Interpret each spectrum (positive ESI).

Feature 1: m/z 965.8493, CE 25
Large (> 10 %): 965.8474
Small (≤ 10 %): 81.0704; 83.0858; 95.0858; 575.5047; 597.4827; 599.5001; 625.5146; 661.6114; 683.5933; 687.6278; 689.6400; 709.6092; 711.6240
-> Ion formula probably C61H114NaO6+. Retention 18.4 min.

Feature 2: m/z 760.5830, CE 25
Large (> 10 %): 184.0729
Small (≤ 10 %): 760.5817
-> C42H83NO8P+; most likely C42H82NO8P as [M+H]+. No structure assigned. Class: Glycerophospholipids. Retention 18.3 min.

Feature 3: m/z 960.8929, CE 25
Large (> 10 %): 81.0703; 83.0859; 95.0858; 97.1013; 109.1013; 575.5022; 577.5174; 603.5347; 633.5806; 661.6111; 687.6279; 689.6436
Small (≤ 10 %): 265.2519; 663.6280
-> [M+NH4]+ of TG 58:2, C61H114O6 (rule-based lipid annotation). Retention 18.4 min.

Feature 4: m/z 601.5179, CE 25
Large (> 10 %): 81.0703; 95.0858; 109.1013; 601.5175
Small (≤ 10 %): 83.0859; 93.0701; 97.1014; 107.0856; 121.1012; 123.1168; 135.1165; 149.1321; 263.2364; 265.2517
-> C39H69O4+; most likely C39H70O5 as [M+H-H2O]+. No structure assigned. Class: Glycerolipids. Retention 18.3 min.

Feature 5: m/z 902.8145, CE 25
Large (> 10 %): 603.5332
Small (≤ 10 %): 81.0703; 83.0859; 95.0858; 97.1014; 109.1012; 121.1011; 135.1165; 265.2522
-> Level 3: TG 54:3 | C57H104O6 | [M+NH4]+. Retention 18.4 min.

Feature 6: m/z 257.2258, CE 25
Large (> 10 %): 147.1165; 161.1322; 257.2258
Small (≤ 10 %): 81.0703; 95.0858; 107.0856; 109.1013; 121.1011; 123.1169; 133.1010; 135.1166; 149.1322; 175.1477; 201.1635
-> Composition C19H29+; not identified further. Class: Steroids and steroid derivatives. Retention 18.4 min.

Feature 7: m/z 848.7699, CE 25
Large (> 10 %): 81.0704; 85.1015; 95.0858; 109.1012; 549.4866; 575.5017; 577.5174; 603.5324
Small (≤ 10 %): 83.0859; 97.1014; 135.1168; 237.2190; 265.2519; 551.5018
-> Level 3: TG 50:2 | C53H98O6 | [M+NH4]+. Sum composition; the individual chains are not resolved. Retention 18.3 min.

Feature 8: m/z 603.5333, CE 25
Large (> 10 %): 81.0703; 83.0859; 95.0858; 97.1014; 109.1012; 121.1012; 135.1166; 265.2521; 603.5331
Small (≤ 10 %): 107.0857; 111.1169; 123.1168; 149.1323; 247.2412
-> Composition C39H71O4+; not identified further. Class: Glycerolipids. Retention 18.4 min.

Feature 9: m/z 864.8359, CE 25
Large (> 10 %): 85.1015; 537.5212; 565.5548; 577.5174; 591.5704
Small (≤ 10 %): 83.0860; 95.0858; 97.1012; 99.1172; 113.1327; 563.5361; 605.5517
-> C55H110NO5+; most likely C55H106O5 as [M+NH4]+. No structure assigned. Class: Glycerolipids. Retention 18.3 min.

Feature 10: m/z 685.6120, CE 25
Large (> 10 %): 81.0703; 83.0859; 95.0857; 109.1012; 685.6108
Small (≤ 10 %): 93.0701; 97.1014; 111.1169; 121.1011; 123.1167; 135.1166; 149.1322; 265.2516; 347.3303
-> C45H81O4+; most likely C45H82O5 as [M+H-H2O]+. No structure assigned. Class: Glycerolipids. Retention 18.3 min.

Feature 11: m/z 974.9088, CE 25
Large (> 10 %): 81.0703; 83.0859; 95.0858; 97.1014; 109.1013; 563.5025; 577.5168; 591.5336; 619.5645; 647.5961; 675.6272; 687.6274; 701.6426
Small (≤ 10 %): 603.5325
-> [M+NH4]+ of TG 59:2, C62H116O6 (rule-based lipid annotation). Retention 18.3 min.

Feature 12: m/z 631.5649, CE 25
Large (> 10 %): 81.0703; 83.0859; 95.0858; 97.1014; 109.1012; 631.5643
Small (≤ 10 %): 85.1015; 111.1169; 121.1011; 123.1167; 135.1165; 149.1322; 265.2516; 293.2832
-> Composition C41H75O4+; not identified further. Class: Glycerolipids. Retention 18.4 min.

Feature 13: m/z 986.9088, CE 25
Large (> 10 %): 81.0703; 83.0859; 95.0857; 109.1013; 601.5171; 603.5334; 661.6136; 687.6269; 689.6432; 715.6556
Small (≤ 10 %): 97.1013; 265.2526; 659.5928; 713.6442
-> Level 3: TG 60:3 | C63H116O6 | [M+NH4]+. Retention 18.4 min.

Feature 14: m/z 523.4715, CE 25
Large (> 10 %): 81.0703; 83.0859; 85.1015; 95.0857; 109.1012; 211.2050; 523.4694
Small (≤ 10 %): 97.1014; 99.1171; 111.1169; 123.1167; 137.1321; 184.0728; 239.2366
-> Ion formula probably C33H63O4+. Retention 18.3 min.

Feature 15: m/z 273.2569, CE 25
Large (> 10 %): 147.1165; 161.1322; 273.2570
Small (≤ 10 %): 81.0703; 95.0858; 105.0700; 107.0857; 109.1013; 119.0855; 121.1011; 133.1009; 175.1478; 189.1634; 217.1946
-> Composition C20H33+; not identified further. Retention 18.4 min.

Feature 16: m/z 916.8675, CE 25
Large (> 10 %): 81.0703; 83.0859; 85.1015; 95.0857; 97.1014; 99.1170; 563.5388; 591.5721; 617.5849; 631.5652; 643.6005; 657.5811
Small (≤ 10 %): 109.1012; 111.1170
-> C59H114NO5+; most likely C59H110O5 as [M+NH4]+. No structure assigned. Retention 18.3 min.

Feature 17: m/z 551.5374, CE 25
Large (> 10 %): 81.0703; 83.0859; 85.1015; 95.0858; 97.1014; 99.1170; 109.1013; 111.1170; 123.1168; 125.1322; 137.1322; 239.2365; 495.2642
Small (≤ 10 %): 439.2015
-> Composition C36H71O3+; not identified further. Retention 18.3 min.

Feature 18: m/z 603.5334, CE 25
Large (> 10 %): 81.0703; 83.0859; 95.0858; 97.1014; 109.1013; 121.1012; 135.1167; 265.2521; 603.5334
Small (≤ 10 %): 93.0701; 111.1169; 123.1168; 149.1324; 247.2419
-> Composition C39H71O4+; not identified further. Retention 18.2 min.

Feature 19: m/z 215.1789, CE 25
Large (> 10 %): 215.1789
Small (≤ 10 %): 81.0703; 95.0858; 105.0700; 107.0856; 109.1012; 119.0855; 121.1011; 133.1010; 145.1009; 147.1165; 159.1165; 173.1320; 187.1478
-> Composition C16H23+; not identified further. Retention 18.4 min.

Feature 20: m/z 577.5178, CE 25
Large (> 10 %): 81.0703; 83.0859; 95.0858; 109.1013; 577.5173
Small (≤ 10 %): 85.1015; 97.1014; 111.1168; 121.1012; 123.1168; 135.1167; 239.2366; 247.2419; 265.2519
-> Composition C37H69O4+; not identified further. Class: Glycerolipids. Retention 18.3 min.

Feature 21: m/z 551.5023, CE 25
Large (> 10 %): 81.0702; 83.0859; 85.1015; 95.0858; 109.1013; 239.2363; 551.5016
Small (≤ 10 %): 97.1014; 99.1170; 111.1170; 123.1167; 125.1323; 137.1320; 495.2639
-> Composition C35H67O4+; not identified further. Class: Glycerolipids. Retention 18.3 min.

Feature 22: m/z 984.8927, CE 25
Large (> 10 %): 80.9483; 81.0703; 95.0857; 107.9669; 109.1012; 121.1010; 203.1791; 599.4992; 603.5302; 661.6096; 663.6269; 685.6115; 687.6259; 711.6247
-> C63H118NO6+; most likely C63H114O6 as [M+NH4]+. No structure assigned. Class: Glycerolipids. Retention 18.3 min.

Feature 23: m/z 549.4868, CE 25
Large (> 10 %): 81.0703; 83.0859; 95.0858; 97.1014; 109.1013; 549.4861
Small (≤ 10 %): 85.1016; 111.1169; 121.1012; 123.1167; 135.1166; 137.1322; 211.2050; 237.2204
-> Composition C35H65O4+; not identified further. Class: Glycerolipids. Retention 18.3 min.

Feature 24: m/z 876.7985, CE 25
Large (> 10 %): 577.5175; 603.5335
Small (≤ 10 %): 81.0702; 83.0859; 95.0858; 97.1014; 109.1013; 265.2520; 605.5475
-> Level 3: TG 52:2 | C55H102O6 | [M+NH4]+. Retention 18.3 min.

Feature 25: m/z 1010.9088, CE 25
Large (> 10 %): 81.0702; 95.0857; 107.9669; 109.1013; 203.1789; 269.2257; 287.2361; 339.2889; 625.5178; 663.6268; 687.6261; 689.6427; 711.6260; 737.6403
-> Ion formula probably C65H120NO6+. Retention 18.2 min.

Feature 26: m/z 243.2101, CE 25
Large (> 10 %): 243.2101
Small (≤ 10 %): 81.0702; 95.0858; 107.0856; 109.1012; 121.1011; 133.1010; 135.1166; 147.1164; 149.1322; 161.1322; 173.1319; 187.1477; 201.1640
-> Composition C18H27+; not identified further. Retention 18.4 min.

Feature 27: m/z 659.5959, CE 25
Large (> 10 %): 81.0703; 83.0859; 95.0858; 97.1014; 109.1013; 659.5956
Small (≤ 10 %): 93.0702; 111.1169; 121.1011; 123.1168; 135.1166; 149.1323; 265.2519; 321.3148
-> Composition C43H79O4+; not identified further. Class: Glycerolipids. Retention 18.3 min.

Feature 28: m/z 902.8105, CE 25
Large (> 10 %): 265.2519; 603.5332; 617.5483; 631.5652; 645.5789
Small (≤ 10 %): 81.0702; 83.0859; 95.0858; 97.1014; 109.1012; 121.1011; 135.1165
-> Ion formula probably C57H108NO6+. Retention 18.3 min.

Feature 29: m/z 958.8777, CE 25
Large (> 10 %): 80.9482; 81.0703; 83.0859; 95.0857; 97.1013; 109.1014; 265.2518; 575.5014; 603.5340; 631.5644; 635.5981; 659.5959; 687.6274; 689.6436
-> Lipid: TG 58:3 (C61H112O6, [M+NH4]+). Sum composition; the individual chains are not resolved. Retention 18.3 min.

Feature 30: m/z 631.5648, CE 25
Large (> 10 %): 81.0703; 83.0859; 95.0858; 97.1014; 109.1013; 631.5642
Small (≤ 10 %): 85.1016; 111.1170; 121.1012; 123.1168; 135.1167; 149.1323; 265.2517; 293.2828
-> Composition C41H75O4+; not identified further. Retention 18.3 min.

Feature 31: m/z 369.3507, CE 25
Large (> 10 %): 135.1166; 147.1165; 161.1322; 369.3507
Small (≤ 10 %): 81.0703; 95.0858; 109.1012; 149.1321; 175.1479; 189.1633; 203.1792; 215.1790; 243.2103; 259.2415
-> Composition C27H45+; not identified further. Class: Steroids and steroid derivatives. Retention 18.3 min.

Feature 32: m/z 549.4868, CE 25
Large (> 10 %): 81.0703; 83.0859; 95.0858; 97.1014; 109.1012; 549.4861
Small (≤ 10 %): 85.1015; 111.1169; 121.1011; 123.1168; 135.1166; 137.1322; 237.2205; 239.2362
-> C35H65O4+; most likely C35H66O5 as [M+H-H2O]+. No structure assigned. Class: Glycerolipids. Retention 18.4 min.

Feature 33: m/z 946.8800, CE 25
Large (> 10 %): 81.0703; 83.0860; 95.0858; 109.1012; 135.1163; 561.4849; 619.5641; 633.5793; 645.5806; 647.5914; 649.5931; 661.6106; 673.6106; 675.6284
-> Level 3: TG 57:2 | C60H112O6 | [M+NH4]+. Retention 18.3 min.

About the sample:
Sample origin: Homo sapiens
Mass spectrometer: ABI Sciex 6600 TripleTOF
Study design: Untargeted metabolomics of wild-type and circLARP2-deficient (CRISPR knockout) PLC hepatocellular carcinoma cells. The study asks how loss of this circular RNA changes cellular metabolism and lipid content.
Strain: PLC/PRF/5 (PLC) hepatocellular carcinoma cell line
Material: Cultured cells
Genotype: wild type
Sample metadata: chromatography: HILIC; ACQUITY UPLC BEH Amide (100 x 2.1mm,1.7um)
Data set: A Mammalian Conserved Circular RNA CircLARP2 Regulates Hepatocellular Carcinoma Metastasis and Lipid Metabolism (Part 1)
